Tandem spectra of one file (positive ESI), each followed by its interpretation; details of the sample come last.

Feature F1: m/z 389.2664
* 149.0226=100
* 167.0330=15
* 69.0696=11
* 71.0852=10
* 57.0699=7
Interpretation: Composition C24H37O4+; not identified further. Likely class: Benzene and substituted derivatives. tR 11.1 min.
Peak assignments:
- 167.0330 C8H7O4+
- 149.0226 C8H5O3+
- 71.0852 C5H11+
- 69.0696 C5H9+
- 57.0699 C4H9+

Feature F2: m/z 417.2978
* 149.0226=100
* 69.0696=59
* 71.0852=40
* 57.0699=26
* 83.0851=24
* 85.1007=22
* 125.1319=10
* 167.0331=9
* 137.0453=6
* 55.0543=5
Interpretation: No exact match. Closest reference: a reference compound, CC(CC(=O)OCC=CCO)C1CCC2C3CCC4CC(O)CCC4(C)C3CCC12C ([M+H]+ 433.3312), shifted by -16.0313 (-CH4). So [M+H]+ of C26H40O4. The scaffold is a hypothesis. tR 11.1 min.
Peak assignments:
- 167.0331 C8H7O4+
- 149.0226 C8H5O3+
- 125.1319 C9H17+
- 85.1007 C6H13+
- 83.0851 C6H11+
- 71.0852 C5H11+
- 69.0696 C5H9+
- 57.0699 C4H9+
- 55.0543 C4H7+

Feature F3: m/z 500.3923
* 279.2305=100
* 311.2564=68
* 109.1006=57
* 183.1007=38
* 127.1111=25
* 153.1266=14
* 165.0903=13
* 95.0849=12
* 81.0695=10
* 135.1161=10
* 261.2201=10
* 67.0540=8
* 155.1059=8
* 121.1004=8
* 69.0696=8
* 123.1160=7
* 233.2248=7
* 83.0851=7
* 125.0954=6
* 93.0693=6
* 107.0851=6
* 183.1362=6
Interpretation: Composition C28H54NO6+; not identified further. tR 11.1 min.
Peak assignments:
- 311.2564 C19H35O3+ (loss of C9H19NO3)
- 279.2305 C18H31O2+
- 261.2201 C18H29O+
- 233.2248 C17H29+
- 183.1362 C11H19O2+
- 183.1007 C10H15O3+
- 165.0903 C10H13O2+
- 155.1059 C9H15O2+
- 153.1266 C10H17O+
- 135.1161 C10H15+
- 127.1111 C8H15O+
- 125.0954 C8H13O+
- 123.1160 C9H15+
- 121.1004 C9H13+
- 109.1006 C8H13+
- 107.0851 C8H11+
- 95.0849 C7H11+
- 93.0693 C7H9+
- 83.0851 C6H11+
- 81.0695 C6H9+
- 69.0696 C5H9+
- 67.0540 C5H7+

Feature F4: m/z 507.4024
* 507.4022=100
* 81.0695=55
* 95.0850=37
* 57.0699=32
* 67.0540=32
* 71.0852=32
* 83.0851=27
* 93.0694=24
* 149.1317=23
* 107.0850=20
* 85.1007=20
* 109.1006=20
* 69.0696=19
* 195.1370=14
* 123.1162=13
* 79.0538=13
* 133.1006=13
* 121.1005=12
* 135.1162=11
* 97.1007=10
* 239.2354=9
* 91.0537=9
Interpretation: Composition C31H55O5+; not identified further. tR 11.1 min.
Peak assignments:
- 507.4022 precursor
- 239.2354 C16H31O+
- 195.1370 C12H19O2+
- 149.1317 C11H17+
- 135.1162 C10H15+
- 133.1006 C10H13+
- 123.1162 C9H15+
- 121.1005 C9H13+
- 109.1006 C8H13+
- 107.0850 C8H11+
- 97.1007 C7H13+
- 95.0850 C7H11+
- 93.0694 C7H9+
- 91.0537 C7H7+
- 85.1007 C6H13+
- 83.0851 C6H11+
- 81.0695 C6H9+
- 79.0538 C6H7+
- 71.0852 C5H11+
- 69.0696 C5H9+
- 67.0540 C5H7+
- 57.0699 C4H9+

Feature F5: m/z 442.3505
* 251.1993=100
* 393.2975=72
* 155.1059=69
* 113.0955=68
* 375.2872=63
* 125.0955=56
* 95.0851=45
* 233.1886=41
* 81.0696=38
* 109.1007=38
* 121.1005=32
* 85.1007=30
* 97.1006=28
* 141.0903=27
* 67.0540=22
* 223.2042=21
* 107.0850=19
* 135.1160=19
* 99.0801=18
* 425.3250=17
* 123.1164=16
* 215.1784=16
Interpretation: Ion C25H48NO5+, likely [M+NH4]+ of C25H44O5; structure open. tR 11.1 min.
Peak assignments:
- 425.3250 C25H45O5+ (loss of NH3)
- 393.2975 C24H41O4+ (loss of CH7NO)
- 375.2872 C24H39O3+ (loss of CH9NO2)
- 251.1993 C16H27O2+ (loss of C9H21NO3)
- 233.1886 C16H25O+
- 223.2042 C15H27O+
- 215.1784 C16H23+
- 155.1059 C9H15O2+
- 141.0903 C8H13O2+
- 135.1160 C10H15+
- 125.0955 C8H13O+
- 123.1164 C9H15+
- 121.1005 C9H13+
- 113.0955 C7H13O+
- 109.1007 C8H13+
- 107.0850 C8H11+
- 99.0801 C6H11O+
- 97.1006 C7H13+
- 95.0851 C7H11+
- 85.1007 C6H13+
- 81.0696 C6H9+
- 67.0540 C5H7+

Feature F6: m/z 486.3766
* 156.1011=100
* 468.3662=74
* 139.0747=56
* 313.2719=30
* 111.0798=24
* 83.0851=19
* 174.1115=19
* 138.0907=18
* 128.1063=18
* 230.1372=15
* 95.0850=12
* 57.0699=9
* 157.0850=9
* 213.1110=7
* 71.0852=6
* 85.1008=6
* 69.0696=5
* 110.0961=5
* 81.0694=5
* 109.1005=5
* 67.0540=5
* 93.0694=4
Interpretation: Ion C27H52NO6+, likely [M+H]+ of C27H51NO6; structure open. Likely class: Glycerolipids. tR 11.2 min.
Peak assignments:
- 468.3662 C27H50NO5+ (loss of H2O)
- 313.2719 C19H37O3+ (loss of C8H15NO3)
- 230.1372 C11H20NO4+
- 213.1110 C11H17O4+
- 174.1115 C8H16NO3+
- 157.0850 C8H13O3+
- 156.1011 C8H14NO2+
- 139.0747 C8H11O2+
- 138.0907 C8H12NO+
- 128.1063 C7H14NO+
- 111.0798 C7H11O+
- 110.0961 C7H12N+
- 109.1005 C8H13+
- 95.0850 C7H11+
- 93.0694 C7H9+
- 85.1008 C6H13+
- 83.0851 C6H11+
- 81.0694 C6H9+
- 71.0852 C5H11+
- 69.0696 C5H9+
- 67.0540 C5H7+
- 57.0699 C4H9+

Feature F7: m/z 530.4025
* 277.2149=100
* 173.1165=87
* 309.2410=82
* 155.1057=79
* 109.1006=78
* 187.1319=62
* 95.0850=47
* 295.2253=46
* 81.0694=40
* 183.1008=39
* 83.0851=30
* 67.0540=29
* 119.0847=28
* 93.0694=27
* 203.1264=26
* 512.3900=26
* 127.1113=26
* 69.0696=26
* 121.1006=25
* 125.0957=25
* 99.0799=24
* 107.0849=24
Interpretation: Ion C29H56NO7+, likely [M+NH4]+ of C29H52O7; structure open. tR 11.2 min.
Peak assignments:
- 309.2410 C19H33O3+
- 295.2253 C18H31O3+
- 277.2149 C18H29O2+
- 203.1264 C10H19O4+
- 187.1319 C10H19O3+
- 183.1008 C10H15O3+
- 173.1165 C9H17O3+
- 155.1057 C9H15O2+
- 127.1113 C8H15O+
- 125.0957 C8H13O+
- 121.1006 C9H13+
- 119.0847 C9H11+
- 109.1006 C8H13+
- 107.0849 C8H11+
- 99.0799 C6H11O+
- 95.0850 C7H11+
- 93.0694 C7H9+
- 83.0851 C6H11+
- 81.0694 C6H9+
- 69.0696 C5H9+
- 67.0540 C5H7+

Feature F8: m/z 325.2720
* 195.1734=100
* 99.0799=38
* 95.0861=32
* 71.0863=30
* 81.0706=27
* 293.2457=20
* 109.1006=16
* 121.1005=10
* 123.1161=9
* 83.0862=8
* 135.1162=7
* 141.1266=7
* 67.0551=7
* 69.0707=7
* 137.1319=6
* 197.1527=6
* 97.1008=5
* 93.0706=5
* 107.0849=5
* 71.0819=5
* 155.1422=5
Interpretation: Composition C20H37O3+; not identified further. tR 11.2 min.
Peak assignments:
- 293.2457 C19H33O2+ (loss of CH4O)
- 197.1527 C12H21O2+ (loss of C8H16O)
- 195.1734 C13H23O+ (loss of C7H14O2)
- 155.1422 C10H19O+ (loss of C10H18O2)
- 141.1266 C9H17O+ (loss of C11H20O2)
- 137.1319 C10H17+ (loss of C10H20O3)
- 135.1162 C10H15+ (loss of C10H22O3)
- 123.1161 C9H15+
- 121.1005 C9H13+
- 109.1006 C8H13+
- 107.0849 C8H11+
- 99.0799 C6H11O+
- 97.1008 C7H13+

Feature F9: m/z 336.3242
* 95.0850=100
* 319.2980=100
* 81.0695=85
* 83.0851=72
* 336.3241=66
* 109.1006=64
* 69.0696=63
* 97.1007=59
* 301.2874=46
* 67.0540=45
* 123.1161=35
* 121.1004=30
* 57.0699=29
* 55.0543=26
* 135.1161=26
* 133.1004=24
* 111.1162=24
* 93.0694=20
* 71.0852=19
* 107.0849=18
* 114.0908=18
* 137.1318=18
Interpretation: Composition C22H42NO+; not identified further. tR 11.2 min.
Peak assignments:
- 336.3241 precursor
- 319.2980 C22H39O+ (loss of NH3)
- 301.2874 C22H37+ (loss of H2O + NH3)
- 137.1318 C10H17+ (loss of C12H25NO)
- 135.1161 C10H15+
- 133.1004 C10H13+
- 123.1161 C9H15+
- 121.1004 C9H13+
- 114.0908 C6H12NO+
- 111.1162 C8H15+
- 109.1006 C8H13+
- 107.0849 C8H11+
- 97.1007 C7H13+
- 95.0850 C7H11+
- 93.0694 C7H9+
- 83.0851 C6H11+
- 81.0695 C6H9+
- 71.0852 C5H11+
- 69.0696 C5H9+
- 67.0540 C5H7+
- 57.0699 C4H9+
- 55.0543 C4H7+

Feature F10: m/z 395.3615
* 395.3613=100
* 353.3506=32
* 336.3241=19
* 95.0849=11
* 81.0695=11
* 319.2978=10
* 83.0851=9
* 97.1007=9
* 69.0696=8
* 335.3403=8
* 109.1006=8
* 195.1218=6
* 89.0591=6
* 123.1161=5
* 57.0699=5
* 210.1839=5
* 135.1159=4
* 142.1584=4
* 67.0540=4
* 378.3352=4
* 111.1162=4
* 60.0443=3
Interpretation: Ion formula probably C24H47N2O2+. tR 11.2 min.
Peak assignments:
- 395.3613 precursor
- 378.3352 C24H44NO2+ (loss of NH3)
- 353.3506 C22H45N2O+ (loss of C2H2O)
- 336.3241 C22H42NO+ (loss of C2H5NO)
- 335.3403 C22H43N2+ (loss of C2H4O2)
- 319.2978 C22H39O+ (loss of C2H8N2O)
- 210.1839 C13H24NO+ (loss of C11H23NO)
- 142.1584 C9H20N+
- 135.1159 C10H15+
- 123.1161 C9H15+
- 111.1162 C8H15+
- 109.1006 C8H13+
- 97.1007 C7H13+
- 95.0849 C7H11+
- 83.0851 C6H11+
- 81.0695 C6H9+
- 69.0696 C5H9+
- 67.0540 C5H7+
- 60.0443 C2H6NO+
- 57.0699 C4H9+

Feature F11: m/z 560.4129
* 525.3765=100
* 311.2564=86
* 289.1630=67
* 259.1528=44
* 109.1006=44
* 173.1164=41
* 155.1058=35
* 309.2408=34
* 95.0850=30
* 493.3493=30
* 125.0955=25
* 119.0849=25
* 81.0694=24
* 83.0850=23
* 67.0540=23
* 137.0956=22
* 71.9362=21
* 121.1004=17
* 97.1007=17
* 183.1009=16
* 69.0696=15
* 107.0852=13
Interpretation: Ion C30H58NO8+, likely [M+NH4]+ of C30H54O8; structure open. tR 11.3 min.
Peak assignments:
- 525.3765 C30H53O7+ (loss of H2O + NH3)
- 493.3493 C29H49O6+ (loss of CH9NO2)
- 311.2564 C19H35O3+
- 309.2408 C19H33O3+
- 289.1630 C14H25O6+
- 259.1528 C13H23O5+
- 183.1009 C10H15O3+
- 173.1164 C9H17O3+
- 155.1058 C9H15O2+
- 137.0956 C9H13O+
- 125.0955 C8H13O+
- 121.1004 C9H13+
- 119.0849 C9H11+
- 109.1006 C8H13+
- 107.0852 C8H11+
- 97.1007 C7H13+
- 95.0850 C7H11+
- 83.0850 C6H11+
- 81.0694 C6H9+
- 69.0696 C5H9+
- 67.0540 C5H7+

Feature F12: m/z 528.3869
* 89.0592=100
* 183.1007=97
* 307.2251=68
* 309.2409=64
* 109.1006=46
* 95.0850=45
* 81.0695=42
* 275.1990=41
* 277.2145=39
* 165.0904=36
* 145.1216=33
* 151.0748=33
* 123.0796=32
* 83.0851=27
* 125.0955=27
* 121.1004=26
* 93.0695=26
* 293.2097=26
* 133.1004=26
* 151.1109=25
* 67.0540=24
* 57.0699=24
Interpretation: Ion C29H54NO7+, likely [M+NH4]+ of C29H50O7; structure open. tR 11.3 min.
Peak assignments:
- 309.2409 C19H33O3+
- 307.2251 C19H31O3+
- 293.2097 C18H29O3+
- 277.2145 C18H29O2+
- 275.1990 C18H27O2+
- 183.1007 C10H15O3+
- 165.0904 C10H13O2+
- 151.1109 C10H15O+
- 151.0748 C9H11O2+
- 145.1216 C8H17O2+
- 133.1004 C10H13+
- 125.0955 C8H13O+
- 123.0796 C8H11O+
- 121.1004 C9H13+
- 109.1006 C8H13+
- 95.0850 C7H11+
- 93.0695 C7H9+
- 83.0851 C6H11+
- 81.0695 C6H9+
- 67.0540 C5H7+
- 57.0699 C4H9+

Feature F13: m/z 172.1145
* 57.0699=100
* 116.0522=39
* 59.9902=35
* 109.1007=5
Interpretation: Ion C9H18NS+, likely [M+H]+ of C9H17NS; structure open. tR 11.3 min.
Peak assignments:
- 116.0522 C5H10NS+ (loss of C4H8)
- 109.1007 C8H13+ (loss of CH5NS)
- 59.9902 CH2NS+ (loss of C8H16)
- 57.0699 C4H9+ (loss of C5H9NS)
Possible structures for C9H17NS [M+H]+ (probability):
- 1-isothiocyanato-2,4,4-trimethylpentane, CC(CN=C=S)CC(C)(C)C (0.12)
- 1-isothiocyanatooctane, CCCCCCCCN=C=S (0.11)
- CC(C)CCCCCN=C=S (in silico) (0.09)
- 1-isothiocyanato-2-methylheptane, CCCCCC(C)CN=C=S (0.03)
- none of these (0.65)

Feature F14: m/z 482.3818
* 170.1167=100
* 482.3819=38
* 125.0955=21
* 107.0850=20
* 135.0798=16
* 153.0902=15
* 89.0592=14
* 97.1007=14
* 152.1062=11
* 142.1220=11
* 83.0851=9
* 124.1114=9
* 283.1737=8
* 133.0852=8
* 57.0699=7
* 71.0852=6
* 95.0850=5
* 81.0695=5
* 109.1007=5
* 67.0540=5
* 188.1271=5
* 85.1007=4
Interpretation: Composition C28H52NO5+; not identified further. This ion alone may not settle the call. tR 11.3 min.
Peak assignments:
- 482.3819 precursor
- 188.1271 C9H18NO3+
- 170.1167 C9H16NO2+
- 153.0902 C9H13O2+
- 152.1062 C9H14NO+
- 142.1220 C8H16NO+
- 135.0798 C9H11O+
- 125.0955 C8H13O+
- 124.1114 C8H14N+
- 109.1007 C8H13+
- 107.0850 C8H11+
- 97.1007 C7H13+
- 95.0850 C7H11+
- 85.1007 C6H13+
- 83.0851 C6H11+
- 81.0695 C6H9+
- 71.0852 C5H11+
- 67.0540 C5H7+
- 57.0699 C4H9+

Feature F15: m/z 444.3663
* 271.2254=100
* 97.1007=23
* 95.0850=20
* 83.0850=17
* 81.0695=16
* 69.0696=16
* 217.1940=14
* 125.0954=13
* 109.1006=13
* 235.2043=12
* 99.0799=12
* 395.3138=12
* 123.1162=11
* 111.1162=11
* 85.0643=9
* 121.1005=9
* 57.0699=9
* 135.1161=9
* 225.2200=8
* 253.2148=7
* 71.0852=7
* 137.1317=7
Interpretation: Ion C25H50NO5+, likely [M+NH4]+ of C25H46O5; structure open. tR 11.3 min.
Peak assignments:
- 395.3138 C24H43O4+ (loss of CH7NO)
- 271.2254 C16H31O3+ (loss of C9H19NO2)
- 253.2148 C16H29O2+ (loss of C9H21NO3)
- 235.2043 C16H27O+
- 225.2200 C15H29O+
- 217.1940 C16H25+
- 137.1317 C10H17+
- 135.1161 C10H15+
- 125.0954 C8H13O+
- 123.1162 C9H15+
- 121.1005 C9H13+
- 111.1162 C8H15+
- 109.1006 C8H13+
- 99.0799 C6H11O+
- 97.1007 C7H13+
- 95.0850 C7H11+
- 85.0643 C5H9O+
- 83.0850 C6H11+
- 81.0695 C6H9+
- 71.0852 C5H11+
- 69.0696 C5H9+
- 57.0699 C4H9+

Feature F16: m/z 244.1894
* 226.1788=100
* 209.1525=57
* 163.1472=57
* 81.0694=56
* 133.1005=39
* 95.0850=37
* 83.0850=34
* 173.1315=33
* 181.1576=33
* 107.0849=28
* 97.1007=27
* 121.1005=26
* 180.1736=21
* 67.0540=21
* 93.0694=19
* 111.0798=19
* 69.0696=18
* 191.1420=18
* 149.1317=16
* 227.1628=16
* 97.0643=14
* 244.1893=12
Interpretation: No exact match. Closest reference: Brassylic acid, O=C(O)CCCCCCCCCCCC(=O)O ([M+H]+ 245.1747), shifted by -0.9840 (+HN -O). Likely C13H25NO3, observed as [M+H]+. Most simply O replaced by NH (such as acid to amide), position undetermined. The scaffold is a hypothesis. tR 11.3 min.
Peak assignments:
- 244.1893 precursor
- 227.1628 C13H23O3+ (loss of NH3)
- 226.1788 C13H24NO2+ (loss of H2O)
- 209.1525 C13H21O2+ (loss of H2O + NH3)
- 191.1420 C13H19O+ (loss of 2 H2O + NH3)
- 181.1576 C12H21O+ (loss of CH5NO2)
- 180.1736 C12H22N+ (loss of CH2O2 + H2O)
- 173.1315 C13H17+ (loss of H9NO3)
- 163.1472 C12H19+ (loss of CH7NO3)
- 149.1317 C11H17+ (loss of C2H9NO3)
- 121.1005 C9H13+ (loss of C4H13NO3)
- 111.0798 C7H11O+ (loss of C6H15NO2)
- 107.0849 C8H11+ (loss of C5H15NO3)
- 97.1007 C7H13+ (loss of C6H13NO3)
- 97.0643 C6H9O+ (loss of C7H17NO2)
- 95.0850 C7H11+ (loss of C6H15NO3)
- 93.0694 C7H9+ (loss of C6H17NO3)
- 83.0850 C6H11+ (loss of C7H15NO3)
- 81.0694 C6H9+ (loss of C7H17NO3)
- 69.0696 C5H9+ (loss of C8H17NO3)
- 67.0540 C5H7+ (loss of C8H19NO3)

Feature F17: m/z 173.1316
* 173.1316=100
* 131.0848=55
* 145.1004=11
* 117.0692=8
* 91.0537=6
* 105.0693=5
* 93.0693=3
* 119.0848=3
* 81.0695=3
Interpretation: Composition C13H17+; not identified further. tR 11.3 min.
Peak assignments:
- 173.1316 precursor
- 145.1004 C11H13+ (loss of C2H4)
- 131.0848 C10H11+ (loss of C3H6)
- 119.0848 C9H11+ (loss of C4H6)
- 117.0692 C9H9+ (loss of C4H8)
- 105.0693 C8H9+ (loss of C5H8)
- 93.0693 C7H9+ (loss of C6H8)
- 91.0537 C7H7+ (loss of C6H10)
- 81.0695 C6H9+ (loss of C7H8)

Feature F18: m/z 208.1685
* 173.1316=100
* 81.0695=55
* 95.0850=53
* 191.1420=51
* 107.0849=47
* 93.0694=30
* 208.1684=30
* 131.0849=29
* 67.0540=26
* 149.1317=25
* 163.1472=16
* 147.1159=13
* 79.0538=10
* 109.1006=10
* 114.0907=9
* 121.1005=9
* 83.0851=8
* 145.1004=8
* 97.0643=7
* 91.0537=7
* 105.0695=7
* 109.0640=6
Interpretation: Composition C13H22NO+; not identified further. tR 11.3 min.
Peak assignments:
- 208.1684 precursor
- 191.1420 C13H19O+ (loss of NH3)
- 173.1316 C13H17+ (loss of H2O + NH3)
- 163.1472 C12H19+ (loss of CH3NO)
- 149.1317 C11H17+ (loss of C2H5NO)
- 147.1159 C11H15+ (loss of C2H7NO)
- 145.1004 C11H13+ (loss of C2H9NO)
- 131.0849 C10H11+ (loss of C3H11NO)
- 121.1005 C9H13+ (loss of C4H9NO)
- 114.0907 C6H12NO+ (loss of C7H10)
- 109.1006 C8H13+ (loss of C5H9NO)
- 109.0640 C7H9O+ (loss of C6H13N)
- 107.0849 C8H11+ (loss of C5H11NO)
- 105.0695 C8H9+ (loss of C5H13NO)
- 97.0643 C6H9O+ (loss of C7H13N)
- 95.0850 C7H11+ (loss of C6H11NO)
- 93.0694 C7H9+ (loss of C6H13NO)
- 91.0537 C7H7+ (loss of C6H15NO)
- 83.0851 C6H11+ (loss of C7H11NO)
- 81.0695 C6H9+ (loss of C7H13NO)
- 79.0538 C6H7+ (loss of C7H15NO)
- 67.0540 C5H7+ (loss of C8H15NO)

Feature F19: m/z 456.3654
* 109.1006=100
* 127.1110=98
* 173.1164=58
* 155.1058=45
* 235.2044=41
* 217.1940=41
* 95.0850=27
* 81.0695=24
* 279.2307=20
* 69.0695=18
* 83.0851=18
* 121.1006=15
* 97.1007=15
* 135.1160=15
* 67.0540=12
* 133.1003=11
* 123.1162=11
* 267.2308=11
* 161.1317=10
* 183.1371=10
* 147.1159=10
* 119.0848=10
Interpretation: Ion C26H50NO5+, likely [M+NH4]+ of C26H46O5; structure open. Likely class: Fatty Acyls. tR 11.4 min.
Peak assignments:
- 279.2307 C18H31O2+ (loss of C8H19NO3)
- 267.2308 C17H31O2+ (loss of C9H19NO3)
- 235.2044 C16H27O+
- 217.1940 C16H25+
- 183.1371 C11H19O2+
- 173.1164 C9H17O3+
- 161.1317 C12H17+
- 155.1058 C9H15O2+
- 147.1159 C11H15+
- 135.1160 C10H15+
- 133.1003 C10H13+
- 127.1110 C8H15O+
- 123.1162 C9H15+
- 121.1006 C9H13+
- 119.0848 C9H11+
- 109.1006 C8H13+
- 97.1007 C7H13+
- 95.0850 C7H11+
- 83.0851 C6H11+
- 81.0695 C6H9+
- 69.0695 C5H9+
- 67.0540 C5H7+

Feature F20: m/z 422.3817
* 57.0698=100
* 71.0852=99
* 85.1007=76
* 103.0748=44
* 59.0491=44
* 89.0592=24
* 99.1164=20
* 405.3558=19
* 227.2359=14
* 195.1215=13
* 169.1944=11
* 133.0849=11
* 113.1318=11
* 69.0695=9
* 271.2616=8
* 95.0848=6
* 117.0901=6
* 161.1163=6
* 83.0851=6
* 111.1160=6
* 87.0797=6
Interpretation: Ion C23H52NO5+, likely [M+NH4]+ of C23H48O5; structure open. Likely class: Organooxygen compounds. tR 11.4 min.
Peak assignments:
- 405.3558 C23H49O5+ (loss of NH3)
- 227.2359 C15H31O+ (loss of C8H21NO4)
- 195.1215 C8H19O5+
- 169.1944 C12H25+
- 161.1163 C8H17O3+
- 117.0901 C6H13O2+
- 113.1318 C8H17+
- 111.1160 C8H15+
- 103.0748 C5H11O2+
- 99.1164 C7H15+
- 95.0848 C7H11+
- 87.0797 C5H11O+
- 85.1007 C6H13+
- 83.0851 C6H11+
- 71.0852 C5H11+
- 69.0695 C5H9+
- 59.0491 C3H7O+
- 57.0698 C4H9+
Possible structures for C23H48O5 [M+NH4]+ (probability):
- CCCCCCCCCCCCOCC(C)OCC(C)OCC(C)OCCO (in silico) (0.14)
- CCCCCCCCCCCCOCC(C)OCC(C)OCCOCC(C)O (in silico) (0.03)
- none of these (0.83)

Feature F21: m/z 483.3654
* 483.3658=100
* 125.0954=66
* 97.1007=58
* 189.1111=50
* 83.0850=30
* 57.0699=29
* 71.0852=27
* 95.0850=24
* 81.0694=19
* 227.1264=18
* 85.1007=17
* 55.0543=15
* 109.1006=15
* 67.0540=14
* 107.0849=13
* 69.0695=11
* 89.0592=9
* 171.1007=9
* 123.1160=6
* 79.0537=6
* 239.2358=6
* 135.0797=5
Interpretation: Ion formula probably C28H51O6+. This ion alone may not settle the call. tR 11.5 min.
Peak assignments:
- 483.3658 precursor
- 239.2358 C16H31O+
- 227.1264 C12H19O4+
- 189.1111 C9H17O4+
- 171.1007 C9H15O3+
- 135.0797 C9H11O+
- 125.0954 C8H13O+
- 123.1160 C9H15+
- 109.1006 C8H13+
- 107.0849 C8H11+
- 97.1007 C7H13+
- 95.0850 C7H11+
- 85.1007 C6H13+
- 83.0850 C6H11+
- 81.0694 C6H9+
- 79.0537 C6H7+
- 71.0852 C5H11+
- 69.0695 C5H9+
- 67.0540 C5H7+
- 57.0699 C4H9+
- 55.0543 C4H7+

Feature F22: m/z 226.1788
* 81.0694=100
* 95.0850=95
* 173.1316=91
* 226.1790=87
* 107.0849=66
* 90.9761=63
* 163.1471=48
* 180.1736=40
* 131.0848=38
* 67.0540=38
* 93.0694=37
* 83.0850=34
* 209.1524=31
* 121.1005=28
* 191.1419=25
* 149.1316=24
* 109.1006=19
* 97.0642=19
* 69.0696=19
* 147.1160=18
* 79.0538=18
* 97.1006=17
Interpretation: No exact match. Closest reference: Brassylic acid, O=C(O)CCCCCCCCCCCC(=O)O ([M+H-H2O]+ 227.1642), shifted by -0.9840 (+HN -O). Ion formula C13H24NO2+. Treat the relationship as a lead only. tR 11.5 min.
Peak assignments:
- 226.1790 precursor
- 209.1524 C13H21O2+ (loss of NH3)
- 191.1419 C13H19O+ (loss of H2O + NH3)
- 180.1736 C12H22N+ (loss of CH2O2)
- 173.1316 C13H17+ (loss of 2 H2O + NH3)
- 163.1471 C12H19+ (loss of CH5NO2)
- 149.1316 C11H17+ (loss of C2H7NO2)
- 147.1160 C11H15+ (loss of C2H9NO2)
- 131.0848 C10H11+ (loss of C3H13NO2)
- 121.1005 C9H13+ (loss of C4H11NO2)
- 109.1006 C8H13+ (loss of C5H11NO2)
- 107.0849 C8H11+ (loss of C5H13NO2)
- 97.1006 C7H13+ (loss of C6H11NO2)
- 97.0642 C6H9O+ (loss of C7H15NO)
- 95.0850 C7H11+ (loss of C6H13NO2)
- 93.0694 C7H9+ (loss of C6H15NO2)
- 83.0850 C6H11+ (loss of C7H13NO2)
- 81.0694 C6H9+ (loss of C7H15NO2)
- 79.0538 C6H7+ (loss of C7H17NO2)

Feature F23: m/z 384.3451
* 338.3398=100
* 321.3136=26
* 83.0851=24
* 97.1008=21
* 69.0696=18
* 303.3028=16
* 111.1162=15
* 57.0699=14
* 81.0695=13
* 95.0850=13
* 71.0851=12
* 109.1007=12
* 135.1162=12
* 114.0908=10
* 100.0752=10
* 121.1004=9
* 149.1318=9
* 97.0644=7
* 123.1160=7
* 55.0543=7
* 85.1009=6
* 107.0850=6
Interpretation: Ion C23H46NO3+, likely [M+H]+ of C23H45NO3; structure open. tR 11.5 min.
Peak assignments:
- 338.3398 C22H44NO+ (loss of CH2O2)
- 321.3136 C22H41O+ (loss of CH5NO2)
- 303.3028 C22H39+ (loss of CH7NO3)
- 149.1318 C11H17+
- 135.1162 C10H15+
- 123.1160 C9H15+
- 121.1004 C9H13+
- 114.0908 C6H12NO+
- 111.1162 C8H15+
- 109.1007 C8H13+
- 107.0850 C8H11+
- 100.0752 C5H10NO+
- 97.1008 C7H13+
- 97.0644 C6H9O+
- 95.0850 C7H11+
- 85.1009 C6H13+
- 83.0851 C6H11+
- 81.0695 C6H9+
- 71.0851 C5H11+
- 69.0696 C5H9+
- 57.0699 C4H9+
- 55.0543 C4H7+
Possible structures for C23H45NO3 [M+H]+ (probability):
- 23-amino-23-oxotricosanoic acid, NC(=O)CCCCCCCCCCCCCCCCCCCCCC(=O)O (0.14)
- none of these (0.86)

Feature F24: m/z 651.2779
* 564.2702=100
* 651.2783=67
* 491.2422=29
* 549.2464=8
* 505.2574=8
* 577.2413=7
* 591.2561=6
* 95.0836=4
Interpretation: No annotation. tR 11.5 min.

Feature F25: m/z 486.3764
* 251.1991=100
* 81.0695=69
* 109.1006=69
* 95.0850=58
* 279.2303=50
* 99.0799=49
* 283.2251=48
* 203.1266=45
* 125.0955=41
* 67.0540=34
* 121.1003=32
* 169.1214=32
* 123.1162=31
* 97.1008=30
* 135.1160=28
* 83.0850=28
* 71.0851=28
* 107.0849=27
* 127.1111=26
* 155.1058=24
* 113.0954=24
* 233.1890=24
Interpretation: Composition C27H52NO6+; not identified further. tR 11.5 min.
Peak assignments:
- 283.2251 C17H31O3+
- 279.2303 C18H31O2+
- 251.1991 C16H27O2+
- 233.1890 C16H25O+
- 203.1266 C10H19O4+
- 169.1214 C10H17O2+
- 155.1058 C9H15O2+
- 135.1160 C10H15+
- 127.1111 C8H15O+
- 125.0955 C8H13O+
- 123.1162 C9H15+
- 121.1003 C9H13+
- 113.0954 C7H13O+
- 109.1006 C8H13+
- 107.0849 C8H11+
- 99.0799 C6H11O+
- 97.1008 C7H13+
- 95.0850 C7H11+
- 83.0850 C6H11+
- 81.0695 C6H9+
- 71.0851 C5H11+
- 67.0540 C5H7+

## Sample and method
Listed for the study as a whole: environmental samples, Synechococcus
Acquired on: Q Exactive Plus
Preparation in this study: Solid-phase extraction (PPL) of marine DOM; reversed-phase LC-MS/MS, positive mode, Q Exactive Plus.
Method: positive mode MS2, Q Exactive Plus
Material: algal extract
Study: DOM Inter-Laboratory-LCMS-2021-Lab030
MassIVE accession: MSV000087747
